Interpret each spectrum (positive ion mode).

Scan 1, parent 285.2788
56.0564 20
57.0330 4 C3H5O+
57.0706 100 C4H9+
69.0706 16 C5H9+
71.0858 18 C5H11+
85.1008 52 C6H13+
89.0594 10
95.0858 12 C7H11+
100.9309 6
103.0753 28 C5H11O2+
116.0697 9
119.0842 13
125.0930 7
159.0925 18
164.8723 9
180.8465 5
185.0968 17
200.8932 7
228.8841 7
241.2163 8 C15H29O2+ (C3H8 lost)
242.8823 15
268.8757 8
Assignment: C18H37O2+; most likely C18H36O2 as [M+H]+. No structure assigned. Likely class: Fatty Acyls. (p = 0.95). It comes off at 2.6 min.

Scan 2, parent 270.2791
58.0653 100 C3H8N+
65.0384 34 C5H5+
67.0290 22
84.0800 26 C5H10N+
103.0541 7
115.0546 26
119.0597 11
185.0912 13
Assignment: Best ion formula, uncertain: C17H36NO+. (p = 0.67). It comes off at 3.4 min.

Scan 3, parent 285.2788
55.0549 63 C4H7+
57.0694 100 C4H9+
63.9281 7
69.0696 32 C5H9+
79.0529 10
81.0693 24 C6H9+
83.0846 10 C6H11+
84.0883 19
85.1004 19 C6H13+
89.0601 38
90.9776 9
95.0864 13 C7H11+
97.1009 8 C7H13+
101.0595 16 C5H9O2+
103.0751 10 C5H11O2+
118.0862 24
154.1414 11
172.0957 13
185.8651 17
187.0068 11
203.1047 11
212.2090 19
Assignment: The ion is C18H37O2+. (p = 1.00). It comes off at 3.1 min.

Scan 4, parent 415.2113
55.0542 16 C4H7+
71.9298 11
77.0362 2
78.0399 3
79.0531 3
83.0176 19
91.0539 31 C7H7+
92.0577 16
106.0722 9
107.0853 20 C8H11+
119.0852 100 C9H11+
120.0344 6
144.0574 8
172.1087 5
209.8720 3
212.1027 13
248.8481 8
268.9908 3
278.0400 7
296.8490 3
306.7818 3
336.7947 7
Assignment: The ion is C24H31O6+. (p = 0.91). It comes off at 2.9 min.
Possible structures (probability): Schizandrin, COc1cc2c(c(OC)c1OC)-c1c(cc(OC)c(OC)c1OC)CC(C)(O)C(C)C2 as [M+H-H2O]+ 30%; Dimethyldibenzylidene sorbitol, Cc1ccc(C2OC3COC(c4ccc(C)c(C)c4)OC3C(C(O)CO)O2)cc1C as [M+H]+ 11%; CCc1ccc(C2OC3COC(c4ccc(CC)cc4)OC3C(C(O)CO)O2)cc1 as [M+H]+ 4%; none of these 55%

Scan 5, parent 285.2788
55.0548 20 C4H7+
57.0703 100 C4H9+
58.0733 35
67.0536 25 C5H7+
69.0700 43 C5H9+
71.0855 34 C5H11+
83.0862 14 C6H11+
87.0794 10
89.0657 11
97.0647 36 C6H9O+
98.0653 22
98.1035 22
111.0790 41
133.0714 19
150.1328 13
191.9205 11
198.1330 15
199.0987 7
213.1263 30
227.8838 29
230.2481 7
248.9064 9
Assignment: C18H37O2+; most likely C18H36O2 as [M+H]+. No structure assigned. Likely class: Fatty Acyls. (p = 0.91). It comes off at 2.6 min.
Possible structures for C18H36O2 [M+H]+ (probability): stearic acid, CCCCCCCCCCCCCCCCCC(=O)O 32%; none of these 68%

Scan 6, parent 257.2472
55.0542 56 C4H7+
57.0694 100 C4H9+
69.0703 11 C5H9+
71.0852 20 C5H11+
75.0447 20 C3H7O2+
83.0836 13
89.0592 19
95.0852 18 C7H11+
97.0282 24
97.0621 14
98.9747 14
103.0752 24 C5H11O2+
104.0980 11
117.0905 17 C6H13O2+
148.0495 14
149.1301 20
161.0194 9
161.0959 17
166.9282 11
167.8769 20
168.8690 12
198.9279 10
Assignment: The ion is C16H33O2+. (p = 1.00). It comes off at 2.4 min.
Possible structures for C16H32O2 [M+H]+ (probability): Methyl pentadecanoate, CCCCCCCCCCCCCCC(=O)OC 11%; none of these 89%

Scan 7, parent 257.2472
55.0539 100 C4H7+
57.0444 13
57.0552 3
57.0710 23
59.0496 56 C3H7O+
59.0725 2
60.0791 11
69.0697 50 C5H9+
81.0691 23 C6H9+
115.0538 17
133.0866 55
175.0935 17
182.8860 24
182.9130 2
194.8704 9
201.0999 28
241.0830 19
Assignment: The ion is C16H33O2+. (p = 0.93). It comes off at 3.2 min.

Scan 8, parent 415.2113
60.0545 10
77.0368 11
81.0345 15
82.0644 19
85.0263 13
91.0542 24 C7H7+
103.0545 15 C8H7+
104.0584 7
107.0852 20 C8H11+
115.0519 8
117.0703 13 C9H9+
118.0712 14
119.0853 100 C9H11+
120.0880 14
129.0656 6
200.8828 8
226.9607 5
237.1163 5
253.8288 12
265.0318 6
290.7936 4
296.1758 9
Assignment: The ion is C24H31O6+. (p = 0.95). It comes off at 3.1 min.
Possible structures (probability): Schizandrin, COc1cc2c(c(OC)c1OC)-c1c(cc(OC)c(OC)c1OC)CC(C)(O)C(C)C2 as [M+H-H2O]+ 11%; Dimethyldibenzylidene sorbitol, Cc1ccc(C2OC3COC(c4ccc(C)c(C)c4)OC3C(C(O)CO)O2)cc1C as [M+H]+ 4%; none of these 85%

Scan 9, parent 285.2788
57.0705 100 C4H9+
69.0691 20 C5H9+
71.0863 18 C5H11+
73.0921 16
83.0859 17 C6H11+
85.1008 45 C6H13+
97.0995 10
131.0834 16
136.0862 10
151.1099 6
156.0898 9
164.8736 8
168.1441 10
186.1282 6
187.1485 24
201.1860 7
203.1300 30
222.8850 13
240.8876 14
244.2326 11
253.1612 18
263.9030 7
Assignment: C18H37O2+; most likely C18H36O2 as [M+H]+. No structure assigned. Likely class: Fatty Acyls. (p = 0.97). It comes off at 2.7 min.

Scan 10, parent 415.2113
55.0545 5 C4H7+
59.0487 10 C3H7O+
73.0481 4
81.0704 10 C6H9+
87.0438 2
89.0588 2
99.0440 7 C5H7O2+
103.0774 3
109.0655 7 C7H9O+
111.0441 10 C6H7O2+
119.0855 100 C9H11+
120.0881 4
121.0641 6 C8H9O+
131.0534 5
135.0814 12
147.0635 8
162.1328 6
218.9120 4
302.2401 5
312.1339 7
337.1638 4
377.1964 3
Assignment: The ion is C24H31O6+. (p = 0.92). It comes off at 2.8 min.
Possible structures for C24H30O6 [M+H]+ (probability): Austinoneol, C=C1C2(C)CC3=C(C)C4(C=CC(=O)OC4(C)C)CCC3(C)C1(C(=O)OC)C(=O)C2O 17%; none of these 83%

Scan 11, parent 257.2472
55.0542 68 C4H7+
57.0691 55 C4H9+
69.0695 66 C5H9+
79.0547 69 C6H7+
91.0539 10
97.1011 100 C7H13+
100.9170 32
114.9962 46
137.1060 86
167.8631 16
168.8782 24
169.1012 64
169.1396 2
Assignment: The ion is C16H33O2+. (p = 0.96). It comes off at 2.5 min.

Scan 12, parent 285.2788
55.0539 100 C4H7+
57.0328 48 C3H5O+
57.0705 47 C4H9+
80.0580 12
83.0481 37 C5H7O+
83.0717 1
93.0684 26
100.9542 37
105.0704 27
131.0840 34
141.0721 17
Assignment: The ion is C18H37O2+. (p = 1.00). It comes off at 3.0 min.
Possible structures for C18H36O2 [M+H]+ (probability): stearic acid, CCCCCCCCCCCCCCCCCC(=O)O 29%; Hexyl laurate, CCCCCCCCCCCC(=O)OCCCCCC 3%; none of these 68%

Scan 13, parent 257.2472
55.0550 100 C4H7+
57.0702 32 C4H9+
67.0528 44
69.0708 24 C5H9+
72.9370 6
81.0693 10 C6H9+
84.9380 26
97.0646 20 C6H9O+
128.8671 4
Assignment: C16H33O2+; most likely C16H32O2 as [M+H]+. No structure assigned. (p = 0.95). It comes off at 2.9 min.
Possible structures for C16H32O2 [M+H]+ (probability): Palmitic acid, CCCCCCCCCCCCCCCC(=O)O 45%; none of these 55%

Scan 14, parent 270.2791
55.0555 11
57.0699 51 C4H9+
58.0658 35 C3H8N+
71.0846 21 C5H11+
84.0803 8 C5H10N+
85.1032 10
94.0732 12
102.0904 12 C5H12NO+
121.0630 9
129.0687 2
163.1473 19
163.1736 1
170.8888 16
188.0538 7
201.9381 2
212.8567 1
215.0933 3
218.1210 2
238.1723 7
254.0463 6
254.2510 11
270.2788 100 C17H36NO+ (precursor)
Assignment: C17H36NO+; most likely C17H35NO as [M+H]+. No structure assigned. (p = 0.98). It comes off at 3.4 min.
Possible structures for C17H35NO [M+H]+ (probability): 4-tridecylmorpholine, CCCCCCCCCCCCCN1CCOCC1 38%; none of these 62%

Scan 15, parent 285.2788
55.0556 35
57.0701 100 C4H9+
58.0742 13
67.0537 24 C5H7+
69.0686 25
71.0850 47 C5H11+
81.0680 13
83.0857 24 C6H11+
85.0995 35
86.1060 22
88.0749 17
89.0590 76
90.0623 13
97.0637 18
97.1009 51 C7H13+
125.1005 16
172.9386 21
178.0956 13
183.1114 20
196.9388 14
200.8776 13
215.2012 18 C13H27O2+ (C5H10 lost)
Assignment: The ion is C18H37O2+. (p = 1.00). It comes off at 2.2 min.

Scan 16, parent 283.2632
55.0550 100 C4H7+
57.0708 28 C4H9+
65.0387 4 C5H5+
67.0550 16 C5H7+
69.0683 8
70.9420 8
72.9373 10
73.0278 11 C3H5O2+
79.0531 6
79.9828 12
83.0478 10
91.0030 9
167.0761 6
187.0656 12
196.0769 14
204.8319 12
Assignment: The ion is C18H35O2+. (p = 0.91). It comes off at 2.7 min.

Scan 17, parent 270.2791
57.0710 3
58.0651 45 C3H8N+
59.0484 36 C3H7O+
71.0855 44 C5H11+
72.0805 34 C4H10N+
84.0798 41 C5H10N+
96.0893 11
102.0914 42 C5H12NO+
106.0850 6
122.0608 14
123.1167 21 C9H15+
166.0576 18
180.8693 10
197.1322 9
228.1824 38
230.1398 10
255.1599 32
270.2785 100 C17H36NO+ (precursor)
Assignment: C17H36NO+; most likely C17H35NO as [M+H]+. No structure assigned. (p = 0.99). It comes off at 3.3 min.
Possible structures (probability): 4-tridecylmorpholine, CCCCCCCCCCCCCN1CCOCC1 as [M+H]+ 38%; 4-dodecyl-4-methylmorpholin-4-ium, CCCCCCCCCCCC[N+]1(C)CCOCC1 as [M]+ 4%; dodecyl-dimethyl-(oxiran-2-ylmethyl)azanium, CCCCCCCCCCCC[N+](C)(C)CC1CO1 as [M]+ 3%; none of these 55%

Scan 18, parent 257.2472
57.0700 100 C4H9+
71.0861 48 C5H11+
85.1006 10 C6H13+
89.0593 18
93.0691 19 C7H9+
103.0755 21 C5H11O2+
105.0680 14
112.1102 23
121.0994 13
123.1150 17
127.1270 11
127.8628 9
132.0809 12
157.1025 8
173.8712 6
184.1193 21
184.8605 8
184.9414 20
185.1239 11
195.8221 19
212.8873 9
242.8346 11
Assignment: C16H33O2+; most likely C16H32O2 as [M+H]+. No structure assigned. Likely class: Fatty Acyls. (p = 0.90). It comes off at 2.4 min.
Possible structures for C16H32O2 [M+H]+ (probability): Butyl laurate, CCCCCCCCCCCC(=O)OCCCC 8%; Methyl pentadecanoate, CCCCCCCCCCCCCCC(=O)OC 7%; Tetradecyl acetate, CCCCCCCCCCCCCCOC(C)=O 5%; Palmitic acid, CCCCCCCCCCCCCCCC(=O)O 4%; none of these 76%

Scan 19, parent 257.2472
55.0544 100 C4H7+
72.0431 12
115.0545 15
130.0657 27
194.8704 3
Assignment: The ion is C16H33O2+. (p = 1.00). It comes off at 2.3 min.
Possible structures for C16H32O2 [M+H]+ (probability): Palmitic acid, CCCCCCCCCCCCCCCC(=O)O 26%; none of these 74%

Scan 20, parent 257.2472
55.0548 10 C4H7+
57.0703 100 C4H9+
58.0730 10
67.0551 9 C5H7+
68.0238 14
71.0842 7
72.0891 12
73.0637 6
81.0695 5 C6H9+
85.1006 12 C6H13+
89.0591 9
90.0635 15
133.0748 2
137.0816 11
149.0955 8
168.8661 7
175.0750 3
176.9099 6
184.8656 4
187.0574 4
199.1131 3
246.8343 8
Assignment: C16H33O2+; most likely C16H32O2 as [M+H]+. No structure assigned. (p = 0.90). It comes off at 2.3 min.
Possible structures for C16H32O2 [M+H]+ (probability): Butyl laurate, CCCCCCCCCCCC(=O)OCCCC 31%; Hexyl decanoate, CCCCCCCCCC(=O)OCCCCCC 12%; Palmitic acid, CCCCCCCCCCCCCCCC(=O)O 9%; none of these 48%

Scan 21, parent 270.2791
55.0550 11 C4H7+
57.0706 10 C4H9+
58.0654 100 C3H8N+
67.9363 14
84.0807 25 C5H10N+
93.0688 10 C7H9+
109.0648 7
161.0809 8
162.9114 7
170.1037 7
214.1611 13
225.1305 1
Assignment: The ion is C17H36NO+. (p = 1.00). It comes off at 3.3 min.

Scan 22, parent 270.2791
55.0540 24 C4H7+
56.0494 57 C3H6N+
57.0692 71 C4H9+
58.0658 89 C3H8N+
58.0720 59
72.0800 36 C4H10N+
84.0805 100 C5H10N+
131.0499 62
133.0998 41
142.0780 12
163.0898 12
180.9396 28
184.9211 25
188.9109 23
203.0668 22
212.1071 2
Assignment: The ion is C17H36NO+. (p = 0.96). It comes off at 3.0 min.

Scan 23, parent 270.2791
58.0657 39 C3H8N+
71.0850 24 C5H11+
83.0483 4 C5H7O+
84.0807 54 C5H10N+
85.1021 50 C6H13+
102.0909 25 C5H12NO+
117.9342 16
173.1337 16
181.8665 6
208.8757 8
215.1188 3
227.2573 11
231.9761 20
232.0170 1
270.2776 100 C17H36NO+ (precursor)
Assignment: C17H36NO+; most likely C17H35NO as [M+H]+. No structure assigned. (p = 0.99). It comes off at 3.1 min.
Possible structures for C17H35NO [M+H]+ (probability): 4-tridecylmorpholine, CCCCCCCCCCCCCN1CCOCC1 38%; none of these 62%

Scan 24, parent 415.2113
55.0547 12 C4H7+
57.0343 3
84.0803 8
91.0537 7 C7H7+
99.0444 6 C5H7O2+
105.0692 13 C8H9+
107.0859 4
109.0766 11
116.0702 8
117.0710 5
119.0857 100 C9H11+
120.0901 30
130.9592 6
133.0633 13
137.0852 2
146.1163 11
165.1280 3
269.1179 10 C17H17O3+
283.9899 6
284.9728 3
285.1033 4
397.1968 4
Assignment: The ion is C24H31O6+. (p = 0.95). It comes off at 2.7 min.
Possible structures (probability): Gelomulide O, CC(=O)OC1CC(OC(C)=O)C2(C)C(CCC34OC3C3=C(C)C(=O)OC3CC42)C1(C)C as [M+H-H2O]+ 11%; CCc1ccc(C2OC3COC(c4ccc(CC)cc4)OC3C(C(O)CO)O2)cc1 as [M+H]+ 10%; Dimethyldibenzylidene sorbitol, Cc1ccc(C2OC3COC(c4ccc(C)c(C)c4)OC3C(C(O)CO)O2)cc1C as [M+H]+ 8%; none of these 71%

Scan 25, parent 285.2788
57.0701 100 C4H9+
69.0709 29
71.0843 17
75.0452 5
89.0588 29
95.0844 5
106.0851 7
117.0922 10
133.1031 6
135.1160 4
145.1006 11
161.0583 6
163.1493 11
183.1158 5
185.1294 9
198.8293 8
199.8491 9
200.0687 3
227.8822 3
240.9046 14
268.9040 5
283.0624 5
Assignment: C18H37O2+; most likely C18H36O2 as [M+H]+. No structure assigned. Likely class: Fatty Acyls. (p = 0.92). It comes off at 2.2 min.

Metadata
MS platform: 6545 Q-TOF LC/MS
Run type: blank
Method: Agilent 6545 Q-TOF LC/MS
Dataset: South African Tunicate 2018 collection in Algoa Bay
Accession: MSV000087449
